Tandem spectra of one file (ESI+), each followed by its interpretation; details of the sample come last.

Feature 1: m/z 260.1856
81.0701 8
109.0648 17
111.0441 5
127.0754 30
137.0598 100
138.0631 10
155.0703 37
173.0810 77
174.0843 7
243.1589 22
Ion C13H26NO4+, likely [M+NH4]+ of C13H22O4; structure open. Retention 208 s.
Assigned peaks: 81.0701 = C6H9+; 109.0648 = C7H9O+; 111.0441 = C6H7O2+; 127.0754 = C7H11O2+; 137.0598 = C8H9O2+; 173.0810 = C8H13O4+ (loss of C5H13N); 243.1589 = C13H23O4+ (loss of NH3)

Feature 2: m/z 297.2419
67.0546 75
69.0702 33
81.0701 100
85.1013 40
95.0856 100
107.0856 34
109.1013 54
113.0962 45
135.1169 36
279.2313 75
The ion is C18H33O3+. Retention 203 s.
Assigned peaks: 67.0546 = C5H7+; 69.0702 = C5H9+; 81.0701 = C6H9+; 85.1013 = C6H13+; 95.0856 = C7H11+; 107.0856 = C8H11+; 109.1013 = C8H13+; 113.0962 = C7H13O+; 135.1169 = C10H15+; 279.2313 = C18H31O2+ (loss of H2O)

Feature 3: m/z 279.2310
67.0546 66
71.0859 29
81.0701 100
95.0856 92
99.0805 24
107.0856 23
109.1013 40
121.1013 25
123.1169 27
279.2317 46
The ion is C18H31O2+. Retention 212 s.
Assigned peaks: 67.0546 = C5H7+; 71.0859 = C5H11+; 81.0701 = C6H9+; 95.0856 = C7H11+; 99.0805 = C6H11O+; 107.0856 = C8H11+; 109.1013 = C8H13+; 121.1013 = C9H13+; 123.1169 = C9H15+; 279.2317 = C18H31O2+ (precursor)

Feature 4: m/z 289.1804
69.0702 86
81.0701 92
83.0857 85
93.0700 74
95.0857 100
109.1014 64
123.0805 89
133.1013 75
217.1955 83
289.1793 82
The ion is C18H25O3+. Retention 204 s.
Assigned peaks: 69.0702 = C5H9+; 81.0701 = C6H9+; 83.0857 = C6H11+; 93.0700 = C7H9+; 95.0857 = C7H11+; 109.1014 = C8H13+; 123.0805 = C8H11O+; 133.1013 = C10H13+; 217.1955 = C16H25+ (loss of C2O3); 289.1793 = C18H25O3+ (precursor)

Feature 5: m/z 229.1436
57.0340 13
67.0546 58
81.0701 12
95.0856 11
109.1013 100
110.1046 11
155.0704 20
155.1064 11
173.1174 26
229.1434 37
Ion C12H21O4+, likely [M+H]+ of C12H20O4; structure open. Retention 205 s.
Assigned peaks: 57.0340 = C3H5O+; 67.0546 = C5H7+; 81.0701 = C6H9+; 95.0856 = C7H11+; 109.1013 = C8H13+; 155.0704 = C8H11O3+ (loss of C4H10O); 155.1064 = C9H15O2+ (loss of C3H6O2); 173.1174 = C9H17O3+ (loss of C3H4O); 229.1434 = C12H21O4+ (precursor)

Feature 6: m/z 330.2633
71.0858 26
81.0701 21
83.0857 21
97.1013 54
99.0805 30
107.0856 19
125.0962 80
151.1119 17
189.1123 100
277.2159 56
Ion C18H36NO4+, likely [M+NH4]+ of C18H32O4; structure open. Class: Fatty Acyls. Retention 210 s.
Assigned peaks: 71.0858 = C5H11+; 81.0701 = C6H9+; 83.0857 = C6H11+; 97.1013 = C7H13+; 99.0805 = C6H11O+; 107.0856 = C8H11+; 125.0962 = C8H13O+; 151.1119 = C10H15O+; 189.1123 = C9H17O4+; 277.2159 = C18H29O2+ (loss of 2 H2O + NH3)

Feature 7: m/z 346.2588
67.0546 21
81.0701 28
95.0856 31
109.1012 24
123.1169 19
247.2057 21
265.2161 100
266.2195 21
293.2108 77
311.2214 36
Ion C18H36NO5+, likely [M+NH4]+ of C18H32O5; structure open. Retention 205 s.
Assigned peaks: 67.0546 = C5H7+; 81.0701 = C6H9+; 95.0856 = C7H11+; 109.1012 = C8H13+; 123.1169 = C9H15+; 247.2057 = C17H27O+ (loss of CH9NO4); 265.2161 = C17H29O2+ (loss of CH7NO3); 293.2108 = C18H29O3+ (loss of 2 H2O + NH3); 311.2214 = C18H31O4+ (loss of H2O + NH3)

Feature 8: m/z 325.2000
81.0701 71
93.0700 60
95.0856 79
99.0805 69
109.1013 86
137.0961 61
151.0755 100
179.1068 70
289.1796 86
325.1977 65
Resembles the [M+H-H2O]+ spectrum of FA 18:3;O2 (m/z 293.2111); the precursor differs by +O2. Ion formula C18H29O5+. The formula is firmer than the structure. Retention 211 s.
Assigned peaks: 81.0701 = C6H9+; 93.0700 = C7H9+; 95.0856 = C7H11+; 109.1013 = C8H13+; 137.0961 = C9H13O+; 151.0755 = C9H11O2+; 179.1068 = C11H15O2+; 325.1977 = C18H29O5+ (precursor)

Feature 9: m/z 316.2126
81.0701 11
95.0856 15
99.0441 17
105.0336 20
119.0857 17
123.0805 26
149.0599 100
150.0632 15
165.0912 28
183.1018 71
Ion C16H30NO5+, likely [M+NH4]+ of C16H26O5; structure open. Retention 203 s.
Assigned peaks: 81.0701 = C6H9+; 95.0856 = C7H11+; 99.0441 = C5H7O2+; 105.0336 = C7H5O+; 119.0857 = C9H11+; 123.0805 = C8H11O+; 149.0599 = C9H9O2+; 165.0912 = C10H13O2+; 183.1018 = C10H15O3+

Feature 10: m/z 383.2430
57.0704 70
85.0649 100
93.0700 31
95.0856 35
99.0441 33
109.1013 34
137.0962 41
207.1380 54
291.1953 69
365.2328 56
The ion is C21H35O6+. Retention 207 s.
Assigned peaks: 57.0704 = C4H9+; 85.0649 = C5H9O+; 93.0700 = C7H9+; 95.0856 = C7H11+; 99.0441 = C5H7O2+; 109.1013 = C8H13+; 137.0962 = C9H13O+; 207.1380 = C13H19O2+; 291.1953 = C18H27O3+ (loss of C3H8O3); 365.2328 = C21H33O5+ (loss of H2O)

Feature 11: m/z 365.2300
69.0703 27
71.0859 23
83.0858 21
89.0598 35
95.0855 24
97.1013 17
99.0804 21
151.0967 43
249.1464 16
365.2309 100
The ion is C21H33O5+. Retention 211 s.
Assigned peaks: 69.0703 = C5H9+; 71.0859 = C5H11+; 83.0858 = C6H11+; 95.0855 = C7H11+; 97.1013 = C7H13+; 99.0804 = C6H11O+; 151.0967 = C6H15O4+; 365.2309 = C21H33O5+ (precursor)

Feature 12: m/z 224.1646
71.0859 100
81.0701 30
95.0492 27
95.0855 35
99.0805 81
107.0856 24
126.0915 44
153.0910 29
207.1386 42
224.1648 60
The ion is C13H22NO2+. Retention 205 s.
Assigned peaks: 71.0859 = C5H11+; 81.0701 = C6H9+; 95.0492 = C6H7O+; 95.0855 = C7H11+; 99.0805 = C6H11O+; 107.0856 = C8H11+; 126.0915 = C7H12NO+ (loss of C6H10O); 153.0910 = C9H13O2+ (loss of C4H9N); 207.1386 = C13H19O2+ (loss of NH3); 224.1648 = C13H22NO2+ (precursor)

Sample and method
Species: Homo sapiens
Mass spectrometer: Q Exactive
Study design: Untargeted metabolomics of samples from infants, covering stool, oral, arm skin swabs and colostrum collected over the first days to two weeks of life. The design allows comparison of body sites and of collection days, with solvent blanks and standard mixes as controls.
Extract: ethanol-water (9:1)
Method: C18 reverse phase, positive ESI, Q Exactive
Time: day 3
Material: oral cavity swab
Keywords: SEED, untargeted metabolomics, fecal
MassIVE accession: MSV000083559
